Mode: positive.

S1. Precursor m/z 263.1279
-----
263.1281(100) [C15H19O4+ (precursor)]
203.1067(88) [C13H15O2+ loss of C2H4O2]
203.0703(53) [C12H11O3+ loss of C3H8O]
161.0961(53) [C11H13O+]
217.1225(44) [C14H17O2+ loss of CH2O2]
189.0910(43) [C12H13O2+ loss of C3H6O2]
175.0753(40) [C11H11O2+ loss of C4H8O2]
175.1117(39) [C12H15O+ loss of C3H4O3]
157.1012(37) [C12H13+]
135.0440(34) [C8H7O2+]
245.1174(34) [C15H17O3+ loss of H2O]
147.0804(33) [C10H11O+]
221.1173(31) [C13H17O3+ loss of C2H2O]
143.0854(31) [C11H11+]
119.0853(29) [C9H11+]
185.0962(27) [C13H13O+ loss of C2H6O3]
105.0697(25) [C8H9+]
121.0645(22) [C8H9O+]
231.1017(21) [C14H15O3+ loss of CH4O]
231.0654(20)
111.0438(20) [C6H7O2+]
133.1010(19) [C10H13+]
159.0805(19) [C11H11O+]
131.0854(19) [C10H11+]
161.0597(19) [C10H9O2+]
145.1010(19) [C11H13+]
217.0860(18) [C13H13O3+ loss of C2H6O]
129.0697(18) [C10H9+]
135.0803(18) [C9H11O+]
235.1330(17) [C14H19O3+ loss of CO]
189.0547(16) [C11H9O3+ loss of C4H10O]
133.0647(16) [C9H9O+]
199.1118(16) [C14H15O+ loss of CH2O2 + H2O]
171.1168(16) [C13H15+ loss of C2H4O4]
109.0646(16) [C7H9O+]
159.1168(16) [C12H15+]
-----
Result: The ion is C15H19O4+. Retention 6.3 min.

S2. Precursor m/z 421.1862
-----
421.1854(100) [C22H29O8+ (precursor)]
403.1749(37) [C22H27O7+ loss of H2O]
343.1537(30) [C20H23O5+ loss of C2H6O3]
361.1277(30) [C19H21O7+ loss of C3H8O]
343.1172(29) [C19H19O6+ loss of C3H10O2]
283.0962(29)
389.1605(29)
389.1231(26)
269.1171(25) [C17H17O3+]
315.1225(25) [C18H19O5+]
329.1380(24) [C19H21O5+ loss of C3H8O3]
255.1013(24) [C16H15O3+]
371.1490(23) [C21H23O6+ loss of CH6O2]
311.1275(22) [C19H19O4+]
325.1431(22) [C20H21O4+ loss of C2H8O4]
297.1119(22)
361.1647(21) [C20H25O6+ loss of C2H4O2]
241.1219(21) [C16H17O2+]
375.1800(21) [C21H27O6+ loss of CH2O2]
283.1327(21) [C18H19O3+]
301.1067(21) [C17H17O5+]
301.1430(21) [C18H21O4+]
315.1587(20) [C19H23O4+]
375.1437(19) [C20H23O7+ loss of C2H6O]
403.1385(19)
357.1695(19) [C21H25O5+ loss of CH2O2 + H2O]
255.1377(19) [C17H19O2+]
287.1275(19) [C17H19O4+]
385.1641(18) [C22H25O6+ loss of 2 H2O]
297.1482(18) [C19H21O3+]
311.0906(18)
371.1122(17)
329.1015(17)
227.1064(17) [C15H15O2+]
273.1118(16) [C16H17O4+]
357.1329(16) [C20H21O6+ loss of C2H8O2]
-----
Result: The ion is C22H29O8+. Retention 6.3 min.

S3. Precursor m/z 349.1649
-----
349.1642(100) [C19H25O6+ (precursor)]
331.1537(53) [C19H23O5+ loss of H2O]
289.1432(48) [C17H21O4+ loss of C2H4O2]
289.1065(45) [C16H17O5+ loss of C3H8O]
215.1064(45) [C14H15O2+]
271.1326(44) [C17H19O3+ loss of C2H6O3]
303.1588(43) [C18H23O4+ loss of CH2O2]
243.1011(43) [C15H15O3+]
229.1220(42) [C15H17O2+]
317.0982(38)
243.1376(38) [C16H19O2+]
257.1169(34) [C16H17O3+ loss of C3H8O3]
229.0856(33) [C14H13O3+]
271.0961(31) [C16H15O4+ loss of C3H10O2]
317.1383(27) [C18H21O5+ loss of CH4O]
303.1222(27) [C17H19O5+ loss of C2H6O]
261.1118(27) [C15H17O4+ loss of C4H8O2]
173.0958(26) [C12H13O+]
201.0908(26) [C13H13O2+]
275.1273(25) [C16H19O4+ loss of C3H6O2]
257.0804(24)
285.1484(23) [C18H21O3+ loss of CH2O2 + H2O]
275.0907(21) [C15H15O5+ loss of C4H10O]
299.1274(21) [C18H19O4+ loss of CH6O2]
225.1271(21) [C16H17O+]
187.1115(21) [C13H15O+]
211.1115(20) [C15H15O+]
225.0908(20)
331.1172(19)
157.1009(19) [C12H13+]
109.0646(19) [C7H9O+]
171.1165(18) [C13H15+]
257.1530(18) [C17H21O2+ loss of C2H4O4]
187.0750(18) [C12H11O2+]
215.0701(17) [C13H11O3+]
183.1166(17) [C14H15+]
-----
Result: The ion is C19H25O6+. Retention 6.3 min.

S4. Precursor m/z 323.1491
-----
323.1479(100) [C17H23O6+ (precursor)]
203.1065(57) [C13H15O2+]
245.1169(51) [C15H17O3+ loss of C2H6O3]
263.1274(50) [C15H19O4+ loss of C2H4O2]
231.1014(43) [C14H15O3+ loss of C3H8O3]
203.0700(42) [C12H11O3+]
305.1380(40) [C17H21O5+ loss of H2O]
189.0907(40) [C12H13O2+]
217.0856(39) [C13H13O3+]
217.1221(38) [C14H17O2+]
263.0910(37) [C14H15O5+ loss of C3H8O]
161.0959(34) [C11H13O+]
175.0751(32) [C11H11O2+]
157.1010(31) [C12H13+]
291.1225(31) [C16H19O5+ loss of CH4O]
199.1115(31) [C14H15O+]
277.1432(30) [C16H21O4+ loss of CH2O2]
249.1117(30) [C14H17O4+ loss of C3H6O2]
235.1326(29) [C14H19O3+ loss of C3H4O3]
151.0751(29) [C9H11O2+]
185.0958(29) [C13H13O+]
147.0802(29) [C10H11O+]
273.1120(27) [C16H17O4+ loss of CH6O2]
291.0859(27)
245.0805(26) [C14H13O4+ loss of C3H10O2]
189.1271(26) [C13H17O+]
259.1326(25) [C16H19O3+ loss of CH2O2 + H2O]
175.1116(25) [C12H15O+]
159.1166(24) [C12H15+]
173.0958(24) [C12H13O+]
145.1010(24) [C11H13+]
159.0802(24) [C11H11O+]
227.1064(24) [C15H15O2+ loss of C2H8O4]
119.0853(23) [C9H11+]
135.0804(23) [C9H11O+]
131.0853(23) [C10H11+]
-----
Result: Ion C17H23O6+, likely [M+H]+ of C17H22O6; structure open. Retention 6.3 min.

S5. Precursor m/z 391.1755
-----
391.1751(100) [C21H27O7+ (precursor)]
373.1646(39) [C21H25O6+ loss of H2O]
313.1433(34) [C19H21O4+ loss of C2H6O3]
331.1172(30) [C18H19O6+ loss of C3H8O]
331.1540(29) [C19H23O5+ loss of C2H4O2]
271.1328(25) [C17H19O3+]
345.1695(25) [C20H25O5+ loss of CH2O2]
299.1276(24) [C18H19O4+ loss of C3H8O3]
285.1484(23) [C18H21O3+]
359.1495(21)
285.1118(21) [C17H17O4+]
373.1287(21)
253.1221(21) [C17H17O2+]
359.1129(20)
271.0963(20) [C16H15O4+]
341.1384(20) [C20H21O5+ loss of CH6O2]
313.1068(20) [C18H17O5+ loss of C3H10O2]
257.1169(19) [C16H17O3+]
113.0231(19) [C5H5O3+]
327.1589(18) [C20H23O4+ loss of CH2O2 + H2O]
345.1334(18) [C19H21O6+ loss of C2H6O]
253.0857(17)
239.1063(16) [C16H15O2+]
243.1013(16) [C15H15O3+]
227.1066(16) [C15H15O2+]
243.1378(16) [C16H19O2+]
267.1378(15) [C18H19O2+]
197.0959(15) [C14H13O+]
229.1222(15) [C15H17O2+]
211.1116(15) [C15H15O+]
317.1382(14) [C18H21O5+ loss of C3H6O2]
215.1064(14) [C14H15O2+]
299.0915(14)
173.0958(14) [C12H13O+]
241.1220(14) [C16H17O2+]
225.1270(13) [C16H17O+]
-----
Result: Ion C21H27O7+, likely [M+H]+ of C21H26O7; structure open. Retention 6.3 min.

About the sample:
MS platform: Orbitrap Fusion Lumos
Preparation in this study: Solid-phase extracted (PPL) marine DOM and algal extracts, reversed-phase LC-MS/MS in positive mode on Orbitrap Fusion Lumos.
Study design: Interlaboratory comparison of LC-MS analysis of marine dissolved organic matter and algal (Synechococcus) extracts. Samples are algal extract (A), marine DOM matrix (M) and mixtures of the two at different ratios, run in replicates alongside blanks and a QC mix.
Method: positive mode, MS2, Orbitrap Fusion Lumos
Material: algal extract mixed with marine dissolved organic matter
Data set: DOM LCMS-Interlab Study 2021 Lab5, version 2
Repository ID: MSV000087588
